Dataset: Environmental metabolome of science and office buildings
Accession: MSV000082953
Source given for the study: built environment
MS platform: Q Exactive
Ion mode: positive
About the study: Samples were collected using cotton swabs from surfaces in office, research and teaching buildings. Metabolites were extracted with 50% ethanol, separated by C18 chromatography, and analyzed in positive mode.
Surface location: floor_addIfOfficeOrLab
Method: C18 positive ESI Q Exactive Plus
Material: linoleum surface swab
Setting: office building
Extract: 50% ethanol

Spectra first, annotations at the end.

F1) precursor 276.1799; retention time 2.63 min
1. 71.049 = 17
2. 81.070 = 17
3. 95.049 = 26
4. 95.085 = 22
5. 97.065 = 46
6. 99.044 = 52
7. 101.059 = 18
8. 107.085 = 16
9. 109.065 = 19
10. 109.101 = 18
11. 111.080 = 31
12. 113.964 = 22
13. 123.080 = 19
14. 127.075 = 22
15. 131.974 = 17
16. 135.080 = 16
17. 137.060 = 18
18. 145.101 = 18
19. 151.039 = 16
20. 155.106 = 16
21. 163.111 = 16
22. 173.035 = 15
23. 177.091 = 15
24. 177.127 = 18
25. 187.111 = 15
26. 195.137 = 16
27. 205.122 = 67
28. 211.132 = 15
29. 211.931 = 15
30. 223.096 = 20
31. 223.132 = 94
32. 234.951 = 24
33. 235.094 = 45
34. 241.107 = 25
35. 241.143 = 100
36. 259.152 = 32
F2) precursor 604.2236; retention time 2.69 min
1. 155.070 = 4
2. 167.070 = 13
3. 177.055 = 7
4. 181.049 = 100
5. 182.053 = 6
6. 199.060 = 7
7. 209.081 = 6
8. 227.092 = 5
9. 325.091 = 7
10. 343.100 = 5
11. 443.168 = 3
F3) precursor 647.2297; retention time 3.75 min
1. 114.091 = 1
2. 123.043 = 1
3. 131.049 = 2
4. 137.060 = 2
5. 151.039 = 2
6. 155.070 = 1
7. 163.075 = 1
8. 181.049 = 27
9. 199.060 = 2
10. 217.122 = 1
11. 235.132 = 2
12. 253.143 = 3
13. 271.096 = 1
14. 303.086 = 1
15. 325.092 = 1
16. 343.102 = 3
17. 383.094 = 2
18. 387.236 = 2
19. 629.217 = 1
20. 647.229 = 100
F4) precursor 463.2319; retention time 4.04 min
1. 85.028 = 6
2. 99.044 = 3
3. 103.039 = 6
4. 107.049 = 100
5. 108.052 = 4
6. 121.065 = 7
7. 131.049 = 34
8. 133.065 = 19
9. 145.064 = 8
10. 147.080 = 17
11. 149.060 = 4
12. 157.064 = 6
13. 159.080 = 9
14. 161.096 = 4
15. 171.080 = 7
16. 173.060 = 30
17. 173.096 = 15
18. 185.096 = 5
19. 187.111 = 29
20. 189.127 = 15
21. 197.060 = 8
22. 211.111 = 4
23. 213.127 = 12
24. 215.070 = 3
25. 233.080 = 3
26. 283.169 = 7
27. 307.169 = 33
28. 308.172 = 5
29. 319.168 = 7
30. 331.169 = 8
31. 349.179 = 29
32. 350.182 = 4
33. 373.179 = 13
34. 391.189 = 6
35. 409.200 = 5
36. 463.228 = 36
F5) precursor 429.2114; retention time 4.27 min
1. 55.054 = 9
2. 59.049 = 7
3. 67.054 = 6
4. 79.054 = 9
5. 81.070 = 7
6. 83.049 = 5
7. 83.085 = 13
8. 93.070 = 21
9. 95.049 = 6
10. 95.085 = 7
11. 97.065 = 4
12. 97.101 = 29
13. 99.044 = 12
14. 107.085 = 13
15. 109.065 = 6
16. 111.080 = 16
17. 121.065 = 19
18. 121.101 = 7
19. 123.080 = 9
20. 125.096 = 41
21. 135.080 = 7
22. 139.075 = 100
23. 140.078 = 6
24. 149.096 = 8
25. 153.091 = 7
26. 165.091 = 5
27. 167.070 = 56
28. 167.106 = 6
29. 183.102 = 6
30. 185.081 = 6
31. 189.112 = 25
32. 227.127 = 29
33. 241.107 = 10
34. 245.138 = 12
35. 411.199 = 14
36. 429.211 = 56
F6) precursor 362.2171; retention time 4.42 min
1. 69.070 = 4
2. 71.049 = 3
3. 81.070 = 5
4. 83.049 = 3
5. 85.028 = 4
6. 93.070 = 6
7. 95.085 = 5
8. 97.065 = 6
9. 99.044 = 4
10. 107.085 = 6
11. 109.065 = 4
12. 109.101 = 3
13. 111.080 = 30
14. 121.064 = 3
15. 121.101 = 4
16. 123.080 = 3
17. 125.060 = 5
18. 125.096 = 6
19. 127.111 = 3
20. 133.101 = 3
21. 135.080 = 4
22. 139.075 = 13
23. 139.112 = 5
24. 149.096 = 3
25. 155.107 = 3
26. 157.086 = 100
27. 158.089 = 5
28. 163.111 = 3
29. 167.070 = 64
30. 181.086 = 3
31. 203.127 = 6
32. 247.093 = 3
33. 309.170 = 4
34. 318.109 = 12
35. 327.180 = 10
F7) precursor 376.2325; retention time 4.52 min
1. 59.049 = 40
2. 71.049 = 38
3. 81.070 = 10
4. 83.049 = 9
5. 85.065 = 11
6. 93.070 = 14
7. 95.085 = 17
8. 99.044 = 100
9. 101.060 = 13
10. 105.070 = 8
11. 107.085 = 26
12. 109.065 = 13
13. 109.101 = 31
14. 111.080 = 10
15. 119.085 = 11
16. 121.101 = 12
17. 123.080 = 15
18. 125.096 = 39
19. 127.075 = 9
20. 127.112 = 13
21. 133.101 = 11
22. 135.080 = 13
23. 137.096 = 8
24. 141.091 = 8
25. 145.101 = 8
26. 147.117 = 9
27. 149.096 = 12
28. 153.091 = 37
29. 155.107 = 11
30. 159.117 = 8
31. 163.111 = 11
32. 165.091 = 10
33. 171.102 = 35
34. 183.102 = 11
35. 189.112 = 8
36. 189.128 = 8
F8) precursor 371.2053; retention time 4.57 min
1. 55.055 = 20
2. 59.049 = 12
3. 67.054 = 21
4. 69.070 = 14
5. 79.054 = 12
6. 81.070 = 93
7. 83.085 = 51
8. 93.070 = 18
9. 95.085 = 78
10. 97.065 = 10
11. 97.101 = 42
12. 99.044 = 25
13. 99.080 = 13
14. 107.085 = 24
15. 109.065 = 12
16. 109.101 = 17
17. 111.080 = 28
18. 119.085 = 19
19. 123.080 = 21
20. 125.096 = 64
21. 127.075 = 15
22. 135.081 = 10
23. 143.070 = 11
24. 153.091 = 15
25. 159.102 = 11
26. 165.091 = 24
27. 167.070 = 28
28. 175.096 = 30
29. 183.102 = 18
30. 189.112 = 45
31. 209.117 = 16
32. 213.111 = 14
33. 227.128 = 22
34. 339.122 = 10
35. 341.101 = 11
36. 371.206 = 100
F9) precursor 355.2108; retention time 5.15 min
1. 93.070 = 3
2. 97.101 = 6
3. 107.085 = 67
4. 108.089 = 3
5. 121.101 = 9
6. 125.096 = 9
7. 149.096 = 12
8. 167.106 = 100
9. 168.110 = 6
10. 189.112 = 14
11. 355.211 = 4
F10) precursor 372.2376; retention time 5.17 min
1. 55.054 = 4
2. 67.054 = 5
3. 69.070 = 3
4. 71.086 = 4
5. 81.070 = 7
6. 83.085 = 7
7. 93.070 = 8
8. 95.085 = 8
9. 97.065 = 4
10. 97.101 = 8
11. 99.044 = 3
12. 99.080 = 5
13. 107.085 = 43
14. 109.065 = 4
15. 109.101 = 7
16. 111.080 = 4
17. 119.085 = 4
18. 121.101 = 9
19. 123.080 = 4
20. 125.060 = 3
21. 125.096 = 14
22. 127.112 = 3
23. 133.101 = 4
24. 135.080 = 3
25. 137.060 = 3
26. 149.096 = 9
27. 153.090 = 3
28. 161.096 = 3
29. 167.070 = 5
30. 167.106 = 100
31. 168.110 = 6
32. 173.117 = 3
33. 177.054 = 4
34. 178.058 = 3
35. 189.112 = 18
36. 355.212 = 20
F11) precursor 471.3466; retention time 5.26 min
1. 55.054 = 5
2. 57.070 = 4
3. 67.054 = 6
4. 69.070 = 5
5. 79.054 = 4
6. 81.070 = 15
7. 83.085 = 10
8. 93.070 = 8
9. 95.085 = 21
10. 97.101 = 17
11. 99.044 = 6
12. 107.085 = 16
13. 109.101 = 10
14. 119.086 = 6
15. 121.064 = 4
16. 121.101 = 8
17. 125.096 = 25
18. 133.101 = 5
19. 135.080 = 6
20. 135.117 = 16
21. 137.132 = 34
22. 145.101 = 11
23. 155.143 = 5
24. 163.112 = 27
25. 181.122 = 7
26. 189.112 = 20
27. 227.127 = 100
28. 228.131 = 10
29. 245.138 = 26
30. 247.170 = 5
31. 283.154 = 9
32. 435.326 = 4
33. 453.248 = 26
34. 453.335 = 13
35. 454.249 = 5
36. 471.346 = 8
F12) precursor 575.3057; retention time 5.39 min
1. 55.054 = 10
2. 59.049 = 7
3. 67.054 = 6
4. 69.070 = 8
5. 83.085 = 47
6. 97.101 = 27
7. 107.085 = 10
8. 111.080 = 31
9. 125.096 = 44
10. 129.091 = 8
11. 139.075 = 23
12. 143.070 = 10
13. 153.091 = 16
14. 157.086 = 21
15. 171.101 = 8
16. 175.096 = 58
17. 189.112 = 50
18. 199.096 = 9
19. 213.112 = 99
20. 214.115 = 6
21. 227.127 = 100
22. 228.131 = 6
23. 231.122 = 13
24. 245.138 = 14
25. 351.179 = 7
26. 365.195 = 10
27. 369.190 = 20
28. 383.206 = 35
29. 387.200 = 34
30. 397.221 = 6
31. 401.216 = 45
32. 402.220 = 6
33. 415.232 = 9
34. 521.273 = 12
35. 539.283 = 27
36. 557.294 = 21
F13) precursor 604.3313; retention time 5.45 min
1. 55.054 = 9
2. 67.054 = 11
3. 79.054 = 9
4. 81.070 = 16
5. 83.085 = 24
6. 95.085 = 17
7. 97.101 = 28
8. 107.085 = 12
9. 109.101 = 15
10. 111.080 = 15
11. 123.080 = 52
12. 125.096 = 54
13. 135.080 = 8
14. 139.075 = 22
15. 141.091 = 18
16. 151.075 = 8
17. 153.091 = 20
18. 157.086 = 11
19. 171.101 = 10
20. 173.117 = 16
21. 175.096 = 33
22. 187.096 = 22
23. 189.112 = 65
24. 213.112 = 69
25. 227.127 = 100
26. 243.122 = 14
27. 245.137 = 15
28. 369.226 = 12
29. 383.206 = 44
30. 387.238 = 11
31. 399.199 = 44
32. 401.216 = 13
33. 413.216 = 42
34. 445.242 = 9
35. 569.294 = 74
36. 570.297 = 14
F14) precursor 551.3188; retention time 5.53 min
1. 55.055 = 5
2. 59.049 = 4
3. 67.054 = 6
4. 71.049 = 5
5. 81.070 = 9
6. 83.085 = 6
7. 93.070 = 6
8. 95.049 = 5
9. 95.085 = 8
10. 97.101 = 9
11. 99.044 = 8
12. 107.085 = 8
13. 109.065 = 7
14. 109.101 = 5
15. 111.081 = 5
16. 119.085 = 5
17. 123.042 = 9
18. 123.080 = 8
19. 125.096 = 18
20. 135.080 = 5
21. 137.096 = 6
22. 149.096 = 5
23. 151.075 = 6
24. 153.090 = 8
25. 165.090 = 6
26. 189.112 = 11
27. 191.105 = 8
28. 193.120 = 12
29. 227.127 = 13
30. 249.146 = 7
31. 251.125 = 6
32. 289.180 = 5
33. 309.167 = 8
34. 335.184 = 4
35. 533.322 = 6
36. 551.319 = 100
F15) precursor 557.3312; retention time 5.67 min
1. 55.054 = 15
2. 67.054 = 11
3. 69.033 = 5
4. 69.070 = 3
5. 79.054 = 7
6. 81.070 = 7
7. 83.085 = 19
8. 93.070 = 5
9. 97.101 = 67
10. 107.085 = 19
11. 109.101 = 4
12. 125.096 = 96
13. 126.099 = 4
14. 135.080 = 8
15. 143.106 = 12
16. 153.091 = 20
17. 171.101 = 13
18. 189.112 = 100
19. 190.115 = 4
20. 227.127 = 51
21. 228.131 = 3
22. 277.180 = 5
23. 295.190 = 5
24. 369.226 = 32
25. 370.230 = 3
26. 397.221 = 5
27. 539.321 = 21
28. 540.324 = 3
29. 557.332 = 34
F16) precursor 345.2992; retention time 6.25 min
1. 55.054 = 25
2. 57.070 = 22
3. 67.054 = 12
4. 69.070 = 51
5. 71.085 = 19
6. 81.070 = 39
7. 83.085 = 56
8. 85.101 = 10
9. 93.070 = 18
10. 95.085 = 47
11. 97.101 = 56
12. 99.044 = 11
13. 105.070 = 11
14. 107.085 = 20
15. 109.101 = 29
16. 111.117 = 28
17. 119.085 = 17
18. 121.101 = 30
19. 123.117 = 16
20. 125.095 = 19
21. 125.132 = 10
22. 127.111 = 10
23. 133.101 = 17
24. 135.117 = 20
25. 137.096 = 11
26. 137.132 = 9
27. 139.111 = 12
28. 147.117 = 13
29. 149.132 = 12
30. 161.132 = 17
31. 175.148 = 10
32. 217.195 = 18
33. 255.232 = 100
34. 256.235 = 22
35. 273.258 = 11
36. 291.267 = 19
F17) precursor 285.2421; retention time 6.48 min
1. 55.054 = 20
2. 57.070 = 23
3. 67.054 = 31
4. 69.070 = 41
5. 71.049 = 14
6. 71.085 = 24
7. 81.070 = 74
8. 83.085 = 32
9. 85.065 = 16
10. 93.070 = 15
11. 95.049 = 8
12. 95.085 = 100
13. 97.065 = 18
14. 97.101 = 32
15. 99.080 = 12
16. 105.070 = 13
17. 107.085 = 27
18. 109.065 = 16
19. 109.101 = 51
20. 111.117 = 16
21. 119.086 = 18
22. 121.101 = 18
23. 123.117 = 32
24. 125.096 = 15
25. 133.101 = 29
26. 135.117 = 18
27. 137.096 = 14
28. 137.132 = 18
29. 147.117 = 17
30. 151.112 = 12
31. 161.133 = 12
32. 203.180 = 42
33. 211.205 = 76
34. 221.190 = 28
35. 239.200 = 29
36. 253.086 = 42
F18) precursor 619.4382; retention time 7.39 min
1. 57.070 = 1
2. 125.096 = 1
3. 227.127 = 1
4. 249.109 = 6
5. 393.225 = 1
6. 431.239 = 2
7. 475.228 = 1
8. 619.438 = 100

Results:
F1 (276.1799): Likely formula C13H22O5 ([M+NH4]+, ion C13H26NO5+).
Peak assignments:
m/z 241.143 C13H21O4+ loss of H2O + NH3
m/z 223.132 C13H19O3+ loss of 2 H2O + NH3
m/z 211.132 C12H19O3+ loss of CH7NO2
m/z 205.122 C13H17O2+ loss of H9NO3
m/z 195.137 C12H19O2+ loss of CH7NO3
m/z 187.111 C13H15O+ loss of H11NO4
m/z 177.127 C12H17O+ loss of CH9NO4
m/z 177.091 C11H13O2+ loss of C2H13NO3
m/z 163.111 C11H15O+
m/z 155.106 C9H15O2+
m/z 151.039 C8H7O3+
m/z 145.101 C11H13+
m/z 137.060 C8H9O2+
m/z 135.080 C9H11O+
m/z 127.075 C7H11O2+
m/z 123.080 C8H11O+
m/z 111.080 C7H11O+
m/z 109.101 C8H13+
m/z 109.065 C7H9O+
m/z 107.085 C8H11+
m/z 101.059 C5H9O2+
m/z 99.044 C5H7O2+
m/z 97.065 C6H9O+
m/z 95.085 C7H11+
m/z 95.049 C6H7O+
m/z 81.070 C6H9+
m/z 71.049 C4H7O+
F2 (604.2236): Likely formula C26H34O15 ([M+NH4]+, ion C26H38NO15+). Likely class: Tannins.
Peak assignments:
m/z 325.091 C15H17O8+
m/z 227.092 C11H15O5+
m/z 209.081 C11H13O4+
m/z 199.060 C9H11O5+
m/z 181.049 C9H9O4+
m/z 177.055 C10H9O3+
m/z 167.070 C9H11O3+
m/z 155.070 C8H11O3+
Candidates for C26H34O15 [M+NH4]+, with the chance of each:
COc1cc(C(=O)OCC2OC(OC(CO)C(O)c3cc(OC)c(O)c(OC)c3)C(O)C(O)C2O)cc(OC)c1O: 0.45
COc1cc(C(=O)OCC2OC(Oc3c(OC)cc(C(O)C(O)CO)cc3OC)C(O)C(O)C2O)cc(OC)c1O (in silico): 0.10
none of these: 0.45
F3 (647.2297): Likely formula C30H40O14 ([M+Na]+, ion C30H40NaO14+).
Peak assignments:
m/z 647.229 precursor
m/z 387.236 C20H35O7+
m/z 383.094 C15H20NaO10+
m/z 343.102 C15H19O9+
m/z 325.092 C15H17O8+
m/z 271.096 C16H15O4+
m/z 253.143 C14H21O4+
m/z 235.132 C14H19O3+
m/z 217.122 C14H17O2+
m/z 199.060 C9H11O5+
m/z 181.049 C9H9O4+
m/z 151.039 C8H7O3+
m/z 137.060 C8H9O2+
m/z 131.049 C9H7O+
Candidates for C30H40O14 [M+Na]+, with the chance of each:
COc1cc(C(=O)OCC2OC(OC3CC4(C)COC(C)(C3)C4(O)C=CC(C)=CC(=O)O)C(O)C(O)C2O)cc(OC)c1O: 0.40
none of these: 0.60
F4 (463.2319): Likely formula C25H34O8 ([M+H]+, ion C25H35O8+).
Peak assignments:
m/z 463.228 precursor
m/z 409.200 C25H29O5+ loss of 3 H2O
m/z 391.189 C25H27O4+ loss of H8O4
m/z 373.179 C25H25O3+ loss of H10O5
m/z 349.179 C23H25O3+
m/z 331.169 C23H23O2+
m/z 319.168 C22H23O2+
m/z 283.169 C19H23O2+
m/z 213.127 C15H17O+
m/z 197.060 C13H9O2+
m/z 189.127 C13H17O+
m/z 187.111 C13H15O+
m/z 185.096 C13H13O+
m/z 173.096 C12H13O+
m/z 173.060 C11H9O2+
m/z 171.080 C12H11O+
m/z 161.096 C11H13O+
m/z 159.080 C11H11O+
m/z 157.064 C11H9O+
m/z 147.080 C10H11O+
m/z 145.064 C10H9O+
m/z 133.065 C9H9O+
m/z 131.049 C9H7O+
m/z 121.065 C8H9O+
m/z 107.049 C7H7O+
m/z 103.039 C4H7O3+
m/z 85.028 C4H5O2+
Candidates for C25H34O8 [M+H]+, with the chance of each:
OCC1OC(OC(CCCCc2ccc(O)cc2)CCc2ccc(O)cc2)C(O)C(O)C1O: 0.10
none of these: 0.90
F5 (429.2114): Composition C21H33O9+; not identified further. Estimated probability 0.95.
Peak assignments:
m/z 429.211 precursor
m/z 245.138 C12H21O5+
m/z 241.107 C12H17O5+
m/z 227.127 C12H19O4+
m/z 189.112 C9H17O4+
m/z 185.081 C9H13O4+
m/z 183.102 C10H15O3+
m/z 167.106 C10H15O2+
m/z 167.070 C9H11O3+
m/z 165.091 C10H13O2+
m/z 153.091 C9H13O2+
m/z 149.096 C10H13O+
m/z 139.075 C8H11O2+
m/z 135.080 C9H11O+
m/z 125.096 C8H13O+
m/z 123.080 C8H11O+
m/z 121.101 C9H13+
m/z 121.065 C8H9O+
m/z 111.080 C7H11O+
m/z 109.065 C7H9O+
m/z 107.085 C8H11+
m/z 99.044 C5H7O2+
m/z 97.101 C7H13+
m/z 97.065 C6H9O+
m/z 95.085 C7H11+
m/z 95.049 C6H7O+
m/z 93.070 C7H9+
m/z 83.085 C6H11+
m/z 83.049 C5H7O+
m/z 81.070 C6H9+
m/z 79.054 C6H7+
m/z 67.054 C5H7+
m/z 59.049 C3H7O+
m/z 55.054 C4H7+
F6 (362.2171): Likely formula C17H28O7 ([M+NH4]+, ion C17H32NO7+).
Peak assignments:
m/z 327.180 C17H27O6+ loss of H2O + NH3
m/z 309.170 C17H25O5+ loss of 2 H2O + NH3
m/z 203.127 C10H19O4+
m/z 167.070 C9H11O3+
m/z 157.086 C8H13O3+
m/z 139.112 C9H15O+
m/z 139.075 C8H11O2+
m/z 125.096 C8H13O+
m/z 125.060 C7H9O2+
m/z 121.101 C9H13+
m/z 111.080 C7H11O+
m/z 109.065 C7H9O+
m/z 107.085 C8H11+
m/z 99.044 C5H7O2+
m/z 97.065 C6H9O+
m/z 95.085 C7H11+
m/z 93.070 C7H9+
m/z 85.028 C4H5O2+
m/z 81.070 C6H9+
Candidates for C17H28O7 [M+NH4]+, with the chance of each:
Monic acid A, CC(=CC(=O)O)CC1OCC(CC2OC2C(C)C(C)O)C(O)C1O: 0.28
none of these: 0.72
F7 (376.2325): Likely formula C18H30O7 ([M+NH4]+, ion C18H34NO7+). Estimated probability 0.86.
Peak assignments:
m/z 189.128 C13H17O+
m/z 189.112 C9H17O4+
m/z 183.102 C10H15O3+
m/z 171.102 C9H15O3+
m/z 165.091 C10H13O2+
m/z 163.111 C11H15O+
m/z 159.117 C12H15+
m/z 155.107 C9H15O2+
m/z 153.091 C9H13O2+
m/z 149.096 C10H13O+
m/z 147.117 C11H15+
m/z 145.101 C11H13+
m/z 141.091 C8H13O2+
m/z 137.096 C9H13O+
m/z 135.080 C9H11O+
m/z 133.101 C10H13+
m/z 127.112 C8H15O+
m/z 127.075 C7H11O2+
m/z 125.096 C8H13O+
m/z 123.080 C8H11O+
m/z 121.101 C9H13+
m/z 119.085 C9H11+
m/z 111.080 C7H11O+
m/z 109.101 C8H13+
m/z 109.065 C7H9O+
m/z 107.085 C8H11+
m/z 105.070 C8H9+
m/z 101.060 C5H9O2+
m/z 99.044 C5H7O2+
m/z 95.085 C7H11+
m/z 93.070 C7H9+
m/z 85.065 C5H9O+
m/z 83.049 C5H7O+
m/z 81.070 C6H9+
m/z 71.049 C4H7O+
m/z 59.049 C3H7O+
F8 (371.2053): Precursor ion composition C19H31O7+; no structure assigned.
Peak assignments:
m/z 371.206 precursor
m/z 227.128 C12H19O4+
m/z 213.111 C11H17O4+
m/z 209.117 C12H17O3+
m/z 189.112 C9H17O4+
m/z 183.102 C10H15O3+
m/z 175.096 C8H15O4+
m/z 167.070 C9H11O3+
m/z 165.091 C10H13O2+
m/z 159.102 C8H15O3+
m/z 153.091 C9H13O2+
m/z 143.070 C7H11O3+
m/z 135.081 C9H11O+
m/z 127.075 C7H11O2+
m/z 125.096 C8H13O+
m/z 123.080 C8H11O+
m/z 119.085 C9H11+
m/z 111.080 C7H11O+
m/z 109.101 C8H13+
m/z 109.065 C7H9O+
m/z 107.085 C8H11+
m/z 99.080 C6H11O+
m/z 99.044 C5H7O2+
m/z 97.101 C7H13+
m/z 97.065 C6H9O+
m/z 95.085 C7H11+
m/z 93.070 C7H9+
m/z 83.085 C6H11+
m/z 81.070 C6H9+
m/z 79.054 C6H7+
m/z 69.070 C5H9+
m/z 67.054 C5H7+
m/z 59.049 C3H7O+
m/z 55.055 C4H7+
F9 (355.2108): Likely formula C19H30O6 ([M+H]+, ion C19H31O6+). Estimated probability 0.90.
Peak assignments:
m/z 355.211 precursor
m/z 189.112 C9H17O4+
m/z 167.106 C10H15O2+
m/z 149.096 C10H13O+
m/z 125.096 C8H13O+
m/z 121.101 C9H13+
m/z 107.085 C8H11+
m/z 97.101 C7H13+
F10 (372.2376): Likely formula C19H30O6 ([M+NH4]+, ion C19H34NO6+). Estimated probability 0.92.
Peak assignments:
m/z 355.212 C19H31O6+ loss of NH3
m/z 189.112 C9H17O4+
m/z 167.106 C10H15O2+
m/z 167.070 C9H11O3+
m/z 149.096 C10H13O+
m/z 125.096 C8H13O+
m/z 121.101 C9H13+
m/z 111.080 C7H11O+
m/z 109.101 C8H13+
m/z 109.065 C7H9O+
m/z 107.085 C8H11+
m/z 99.080 C6H11O+
m/z 97.101 C7H13+
m/z 95.085 C7H11+
m/z 93.070 C7H9+
m/z 83.085 C6H11+
m/z 81.070 C6H9+
m/z 67.054 C5H7+
m/z 55.054 C4H7+
F11 (471.3466): The ion is best explained as C30H47O4+.
Peak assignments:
m/z 471.346 precursor
m/z 453.335 C30H45O3+ loss of H2O
m/z 435.326 C30H43O2+ loss of 2 H2O
m/z 247.170 C16H23O2+
m/z 227.127 C12H19O4+
m/z 189.112 C9H17O4+
m/z 181.122 C11H17O2+
m/z 163.112 C11H15O+
m/z 155.143 C10H19O+
m/z 145.101 C11H13+
m/z 137.132 C10H17+
m/z 135.117 C10H15+
m/z 135.080 C9H11O+
m/z 133.101 C10H13+
m/z 125.096 C8H13O+
m/z 121.101 C9H13+
m/z 121.064 C8H9O+
m/z 119.086 C9H11+
m/z 109.101 C8H13+
m/z 107.085 C8H11+
m/z 99.044 C5H7O2+
m/z 97.101 C7H13+
m/z 95.085 C7H11+
m/z 93.070 C7H9+
m/z 83.085 C6H11+
m/z 81.070 C6H9+
m/z 79.054 C6H7+
m/z 69.070 C5H9+
m/z 67.054 C5H7+
m/z 57.070 C4H9+
m/z 55.054 C4H7+
F12 (575.3057): Composition C28H47O12+; not identified further. Likely class: Glycerolipids.
Peak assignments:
m/z 557.294 C28H45O11+ loss of H2O
m/z 539.283 C28H43O10+ loss of 2 H2O
m/z 521.273 C28H41O9+ loss of 3 H2O
m/z 415.232 C21H35O8+
m/z 401.216 C20H33O8+
m/z 397.221 C21H33O7+
m/z 387.200 C19H31O8+
m/z 383.206 C20H31O7+
m/z 369.190 C19H29O7+
m/z 365.195 C20H29O6+
m/z 351.179 C19H27O6+
m/z 245.138 C12H21O5+
m/z 231.122 C11H19O5+
m/z 227.127 C12H19O4+
m/z 213.112 C11H17O4+
m/z 199.096 C10H15O4+
m/z 189.112 C9H17O4+
m/z 175.096 C8H15O4+
m/z 171.101 C9H15O3+
m/z 157.086 C8H13O3+
m/z 153.091 C9H13O2+
m/z 143.070 C7H11O3+
m/z 139.075 C8H11O2+
m/z 129.091 C7H13O2+
m/z 125.096 C8H13O+
m/z 111.080 C7H11O+
m/z 107.085 C8H11+
m/z 97.101 C7H13+
m/z 83.085 C6H11+
m/z 69.070 C5H9+
m/z 67.054 C5H7+
m/z 59.049 C3H7O+
m/z 55.054 C4H7+
F13 (604.3313): Composition C29H50NO12+; not identified further. This ion alone may not settle the call. Estimated probability 0.90.
Peak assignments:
m/z 569.294 C29H45O11+ loss of H2O + NH3
m/z 445.242 C22H37O9+
m/z 413.216 C21H33O8+
m/z 401.216 C20H33O8+
m/z 387.238 C20H35O7+
m/z 383.206 C20H31O7+
m/z 369.226 C20H33O6+
m/z 245.137 C12H21O5+
m/z 243.122 C12H19O5+
m/z 227.127 C12H19O4+
m/z 213.112 C11H17O4+
m/z 189.112 C9H17O4+
m/z 187.096 C9H15O4+
m/z 175.096 C8H15O4+
m/z 173.117 C9H17O3+
m/z 171.101 C9H15O3+
m/z 157.086 C8H13O3+
m/z 153.091 C9H13O2+
m/z 151.075 C9H11O2+
m/z 141.091 C8H13O2+
m/z 139.075 C8H11O2+
m/z 135.080 C9H11O+
m/z 125.096 C8H13O+
m/z 123.080 C8H11O+
m/z 111.080 C7H11O+
m/z 109.101 C8H13+
m/z 107.085 C8H11+
m/z 97.101 C7H13+
m/z 95.085 C7H11+
m/z 83.085 C6H11+
m/z 81.070 C6H9+
m/z 79.054 C6H7+
m/z 67.054 C5H7+
m/z 55.054 C4H7+
F14 (551.3188): Composition C28H48NaO9+; not identified further. This ion alone may not settle the call.
Peak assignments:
m/z 551.319 precursor
m/z 335.184 C19H27O5+
m/z 309.167 C15H26NaO5+
m/z 289.180 C18H25O3+
m/z 251.125 C12H20NaO4+
m/z 249.146 C13H22NaO3+
m/z 227.127 C12H19O4+
m/z 193.120 C10H18NaO2+
m/z 191.105 C10H16NaO2+
m/z 189.112 C9H17O4+
m/z 165.090 C10H13O2+
m/z 153.090 C9H13O2+
m/z 151.075 C9H11O2+
m/z 149.096 C10H13O+
m/z 137.096 C9H13O+
m/z 135.080 C9H11O+
m/z 125.096 C8H13O+
m/z 123.080 C8H11O+
m/z 123.042 C5H8NaO2+
m/z 119.085 C9H11+
m/z 111.081 C7H11O+
m/z 109.101 C8H13+
m/z 109.065 C7H9O+
m/z 107.085 C8H11+
m/z 99.044 C5H7O2+
m/z 97.101 C7H13+
m/z 95.085 C7H11+
m/z 95.049 C6H7O+
m/z 93.070 C7H9+
m/z 83.085 C6H11+
m/z 81.070 C6H9+
m/z 71.049 C4H7O+
m/z 67.054 C5H7+
m/z 59.049 C3H7O+
m/z 55.055 C4H7+
F15 (557.3312): Composition C29H49O10+; not identified further.
Peak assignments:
m/z 557.332 precursor
m/z 539.321 C29H47O9+ loss of H2O
m/z 397.221 C21H33O7+
m/z 369.226 C20H33O6+
m/z 295.190 C17H27O4+
m/z 277.180 C17H25O3+
m/z 227.127 C12H19O4+
m/z 189.112 C9H17O4+
m/z 171.101 C9H15O3+
m/z 153.091 C9H13O2+
m/z 143.106 C8H15O2+
m/z 135.080 C9H11O+
m/z 125.096 C8H13O+
m/z 107.085 C8H11+
m/z 97.101 C7H13+
m/z 93.070 C7H9+
m/z 83.085 C6H11+
m/z 81.070 C6H9+
m/z 79.054 C6H7+
m/z 69.033 C4H5O+
m/z 67.054 C5H7+
m/z 55.054 C4H7+
F16 (345.2992): Likely formula C20H40O4 ([M+H]+, ion C20H41O4+). Likely class: Fatty Acyls. Estimated probability 0.97.
Peak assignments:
m/z 291.267 C20H35O+ loss of 3 H2O
m/z 273.258 C20H33+ loss of H8O4
m/z 255.232 C16H31O2+ loss of C4H10O2
m/z 175.148 C13H19+
m/z 161.132 C12H17+
m/z 149.132 C11H17+
m/z 147.117 C11H15+
m/z 139.111 C9H15O+
m/z 137.132 C10H17+
m/z 137.096 C9H13O+
m/z 135.117 C10H15+
m/z 133.101 C10H13+
m/z 127.111 C8H15O+
m/z 125.132 C9H17+
m/z 125.095 C8H13O+
m/z 123.117 C9H15+
m/z 121.101 C9H13+
m/z 119.085 C9H11+
m/z 111.117 C8H15+
m/z 109.101 C8H13+
m/z 107.085 C8H11+
m/z 105.070 C8H9+
m/z 99.044 C5H7O2+
m/z 97.101 C7H13+
m/z 95.085 C7H11+
m/z 93.070 C7H9+
m/z 85.101 C6H13+
m/z 83.085 C6H11+
m/z 81.070 C6H9+
m/z 71.085 C5H11+
m/z 69.070 C5H9+
m/z 67.054 C5H7+
m/z 57.070 C4H9+
m/z 55.054 C4H7+
F17 (285.2421): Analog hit: FA 18:1 | [M+H]+ | delta +1.9793 | +O -CH2. Formula C17H32O3, [M+H]+. Treat the relationship as a lead only.
Peak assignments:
m/z 221.190 C15H25O+ loss of C2H8O2
m/z 151.112 C10H15O+
m/z 147.117 C11H15+
m/z 137.132 C10H17+
m/z 137.096 C9H13O+
m/z 135.117 C10H15+
m/z 133.101 C10H13+
m/z 125.096 C8H13O+
m/z 123.117 C9H15+
m/z 121.101 C9H13+
m/z 119.086 C9H11+
m/z 111.117 C8H15+
m/z 109.101 C8H13+
m/z 109.065 C7H9O+
m/z 107.085 C8H11+
m/z 99.080 C6H11O+
m/z 97.101 C7H13+
m/z 97.065 C6H9O+
m/z 95.085 C7H11+
m/z 95.049 C6H7O+
m/z 93.070 C7H9+
m/z 85.065 C5H9O+
m/z 83.085 C6H11+
m/z 81.070 C6H9+
m/z 71.085 C5H11+
m/z 71.049 C4H7O+
m/z 69.070 C5H9+
m/z 67.054 C5H7+
m/z 57.070 C4H9+
m/z 55.054 C4H7+
F18 (619.4382): Likely formula C31H64O10 ([M+Na]+, ion C31H64NaO10+). Likely class: Organooxygen compounds. This ion alone may not settle the call. Estimated probability 0.91.
Peak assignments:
m/z 619.438 precursor
m/z 227.127 C12H19O4+
m/z 125.096 C8H13O+
m/z 57.070 C4H9+
